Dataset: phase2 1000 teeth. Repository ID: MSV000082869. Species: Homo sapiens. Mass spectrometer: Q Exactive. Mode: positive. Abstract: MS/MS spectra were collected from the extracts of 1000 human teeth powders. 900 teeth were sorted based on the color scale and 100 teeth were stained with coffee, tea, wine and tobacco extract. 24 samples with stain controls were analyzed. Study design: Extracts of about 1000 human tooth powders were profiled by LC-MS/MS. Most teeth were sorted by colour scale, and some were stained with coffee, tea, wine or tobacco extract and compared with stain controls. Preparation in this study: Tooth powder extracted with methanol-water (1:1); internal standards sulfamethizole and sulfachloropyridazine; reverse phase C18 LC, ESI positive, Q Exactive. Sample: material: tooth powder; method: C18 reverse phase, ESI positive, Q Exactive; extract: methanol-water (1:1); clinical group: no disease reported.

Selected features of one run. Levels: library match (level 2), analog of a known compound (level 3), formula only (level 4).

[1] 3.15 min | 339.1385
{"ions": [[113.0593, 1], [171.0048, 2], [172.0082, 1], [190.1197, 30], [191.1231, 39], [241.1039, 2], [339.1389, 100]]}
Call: No confident match or formula.

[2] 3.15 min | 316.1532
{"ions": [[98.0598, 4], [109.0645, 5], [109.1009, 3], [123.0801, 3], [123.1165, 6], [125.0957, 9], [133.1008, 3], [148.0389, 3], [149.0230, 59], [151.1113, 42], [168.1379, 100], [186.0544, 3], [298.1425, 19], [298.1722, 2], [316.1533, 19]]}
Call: Ion C18H22NO4+, likely [M+H]+ of C18H21NO4; structure open. Estimated probability 0.74.
Peak formulas, by exact mass: 109.0645 C7H9O+; 123.1165 C9H15+; 125.0957 C8H13O+; 149.0230 C8H5O3+; 151.1113 C10H15O+; 168.1379 C10H18NO+; 298.1425 C18H20NO3+; 316.1533 precursor

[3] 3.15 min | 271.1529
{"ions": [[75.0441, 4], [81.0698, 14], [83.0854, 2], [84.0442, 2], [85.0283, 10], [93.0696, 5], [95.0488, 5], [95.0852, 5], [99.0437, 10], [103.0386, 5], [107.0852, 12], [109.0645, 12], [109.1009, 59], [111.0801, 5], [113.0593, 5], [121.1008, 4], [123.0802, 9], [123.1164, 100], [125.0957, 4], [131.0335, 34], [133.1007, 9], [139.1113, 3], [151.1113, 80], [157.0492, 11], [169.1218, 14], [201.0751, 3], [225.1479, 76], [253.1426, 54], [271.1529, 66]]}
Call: Composition C14H23O5+; not identified further. Estimated probability 0.99.
Peak formulas, by exact mass: 81.0698 C6H9+; 85.0283 C4H5O2+; 93.0696 C7H9+; 95.0488 C6H7O+; 95.0852 C7H11+; 99.0437 C5H7O2+; 103.0386 C4H7O3+; 107.0852 C8H11+; 109.0645 C7H9O+; 109.1009 C8H13+; 111.0801 C7H11O+; 113.0593 C6H9O2+; 121.1008 C9H13+; 123.0802 C8H11O+; 123.1164 C9H15+; 125.0957 C8H13O+; 131.0335 C5H7O4+; 133.1007 C10H13+; 151.1113 C10H15O+; 157.0492 C7H9O4+; 169.1218 C10H17O2+; 225.1479 C13H21O3+; 253.1426 C14H21O4+; 271.1529 precursor

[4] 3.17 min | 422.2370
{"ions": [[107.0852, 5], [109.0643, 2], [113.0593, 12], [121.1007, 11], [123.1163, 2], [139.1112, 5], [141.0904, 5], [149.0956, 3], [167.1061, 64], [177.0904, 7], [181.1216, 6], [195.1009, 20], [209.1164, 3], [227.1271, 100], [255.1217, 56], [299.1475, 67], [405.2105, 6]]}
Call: Ion C19H36NO9+, likely [M+NH4]+ of C19H32O9; structure open. Estimated probability 0.96.
Peak formulas, by exact mass: 107.0852 C8H11+; 113.0593 C6H9O2+; 121.1007 C9H13+; 139.1112 C9H15O+; 141.0904 C8H13O2+; 167.1061 C10H15O2+; 177.0904 C11H13O2+; 181.1216 C11H17O2+; 195.1009 C11H15O3+; 227.1271 C12H19O4+; 405.2105 C19H33O9+

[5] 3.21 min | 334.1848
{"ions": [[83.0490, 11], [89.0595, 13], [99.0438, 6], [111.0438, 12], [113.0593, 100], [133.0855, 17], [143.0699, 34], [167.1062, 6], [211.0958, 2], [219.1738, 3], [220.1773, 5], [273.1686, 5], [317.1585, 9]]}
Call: Composition C15H28NO7+; not identified further. Estimated probability 0.93.
Peak formulas, by exact mass: 83.0490 C5H7O+; 89.0595 C4H9O2+; 99.0438 C5H7O2+; 111.0438 C6H7O2+; 113.0593 C6H9O2+; 133.0855 C6H13O3+; 143.0699 C7H11O3+; 167.1062 C10H15O2+; 273.1686 C14H25O5+; 317.1585 C15H25O7+

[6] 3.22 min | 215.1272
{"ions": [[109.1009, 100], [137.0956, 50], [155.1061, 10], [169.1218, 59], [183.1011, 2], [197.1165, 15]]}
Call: Ion C11H19O4+, likely [M+H]+ of C11H18O4; structure open. Class: Carboxylic acids and derivatives. Estimated probability 0.99.
Peak formulas, by exact mass: 109.1009 C8H13+; 137.0956 C9H13O+; 155.1061 C9H15O2+; 169.1218 C10H17O2+; 197.1165 C11H17O3+

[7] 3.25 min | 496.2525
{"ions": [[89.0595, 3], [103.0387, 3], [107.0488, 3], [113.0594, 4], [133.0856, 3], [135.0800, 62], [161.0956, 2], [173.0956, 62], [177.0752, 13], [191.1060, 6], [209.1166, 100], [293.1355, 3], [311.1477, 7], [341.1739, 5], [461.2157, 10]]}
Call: Ion C25H38NO9+, likely [M+NH4]+ of C25H34O9; structure open. Class: Benzene and substituted derivatives. Estimated probability 0.99.
Peak formulas, by exact mass: 113.0594 C6H9O2+; 135.0800 C9H11O+; 173.0956 C12H13O+; 177.0752 C7H13O5+; 191.1060 C12H15O2+; 209.1166 C12H17O3+; 311.1477 C16H23O6+; 461.2157 C25H33O8+

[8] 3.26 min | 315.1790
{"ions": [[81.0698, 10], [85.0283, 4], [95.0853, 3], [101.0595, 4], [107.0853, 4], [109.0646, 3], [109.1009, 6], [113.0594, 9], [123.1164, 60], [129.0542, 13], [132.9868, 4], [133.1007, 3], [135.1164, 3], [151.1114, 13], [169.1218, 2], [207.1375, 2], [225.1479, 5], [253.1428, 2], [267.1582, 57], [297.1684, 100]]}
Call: Composition C16H27O6+; not identified further. Estimated probability 0.93.
Peak formulas, by exact mass: 81.0698 C6H9+; 101.0595 C5H9O2+; 107.0853 C8H11+; 109.1009 C8H13+; 113.0594 C6H9O2+; 123.1164 C9H15+; 129.0542 C6H9O3+; 151.1114 C10H15O+; 225.1479 C13H21O3+; 267.1582 C15H23O4+; 297.1684 C16H25O5+

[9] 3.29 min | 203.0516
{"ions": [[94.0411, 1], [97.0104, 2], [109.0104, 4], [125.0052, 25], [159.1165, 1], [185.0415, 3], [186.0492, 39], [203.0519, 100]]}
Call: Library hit: Diphenylsulfoxide; C12H10OS; [M+H]+; O=S(c1ccccc1)c1ccccc1. No standard was run, so an isomer is possible. Belongs to Benzenoids > Benzene and substituted derivatives.
Peak formulas, by exact mass: 97.0104 C5H5S+; 109.0104 C6H5S+; 125.0052 C6H5OS+ from *S(=O)c1ccccc1; 185.0415 C12H9S+; 186.0492 C12H10S+•; 203.0519 precursor

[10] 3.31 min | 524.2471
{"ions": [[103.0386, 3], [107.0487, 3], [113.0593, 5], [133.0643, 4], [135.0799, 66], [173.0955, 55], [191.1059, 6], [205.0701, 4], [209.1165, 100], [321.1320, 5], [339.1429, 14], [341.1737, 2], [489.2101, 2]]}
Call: Ion C26H38NO10+, likely [M+NH4]+ of C26H34O10; structure open. Class: Benzene and substituted derivatives. Estimated probability 0.97.
Peak formulas, by exact mass: 113.0593 C6H9O2+; 135.0799 C9H11O+; 173.0955 C12H13O+; 191.1059 C12H15O2+; 205.0701 C8H13O6+; 209.1165 C12H17O3+; 321.1320 C17H21O6+; 339.1429 C17H23O7+

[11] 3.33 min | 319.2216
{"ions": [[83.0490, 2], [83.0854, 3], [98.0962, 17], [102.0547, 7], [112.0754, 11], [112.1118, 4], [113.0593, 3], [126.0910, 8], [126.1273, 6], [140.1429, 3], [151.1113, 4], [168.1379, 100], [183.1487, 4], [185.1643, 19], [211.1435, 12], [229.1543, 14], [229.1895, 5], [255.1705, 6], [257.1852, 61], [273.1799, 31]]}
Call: Ion C15H31N2O5+, likely [M+H]+ of C15H30N2O5; structure open. Class: Carboxylic acids and derivatives. Estimated probability 0.95.
Peak formulas, by exact mass: 98.0962 C6H12N+; 102.0547 C4H8NO2+; 112.0754 C6H10NO+; 126.0910 C7H12NO+; 126.1273 C8H16N+; 168.1379 C10H18NO+; 183.1487 C10H19N2O+; 185.1643 C10H21N2O+; 229.1543 C11H21N2O3+; 229.1895 C12H25N2O2+; 255.1705 C13H23N2O3+; 257.1852 C13H25N2O3+; 273.1799 C13H25N2O4+

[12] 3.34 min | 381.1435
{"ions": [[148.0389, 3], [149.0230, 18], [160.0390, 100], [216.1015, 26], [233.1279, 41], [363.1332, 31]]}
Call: Ion C21H21N2O5+, likely [M+H]+ of C21H20N2O5; structure open. Estimated probability 0.97.
Chance of each structure for C21H20N2O5 [M+H]+: O=C(O)c1ccccc1C(=O)NCCCCCN1C(=O)c2ccccc2C1=O (in silico), p=0.25; something else, p=0.75
Peak formulas, by exact mass: 149.0230 C8H5O3+; 160.0390 C9H6NO2+; 216.1015 C13H14NO2+; 233.1279 C13H17N2O2+; 363.1332 C21H19N2O4+
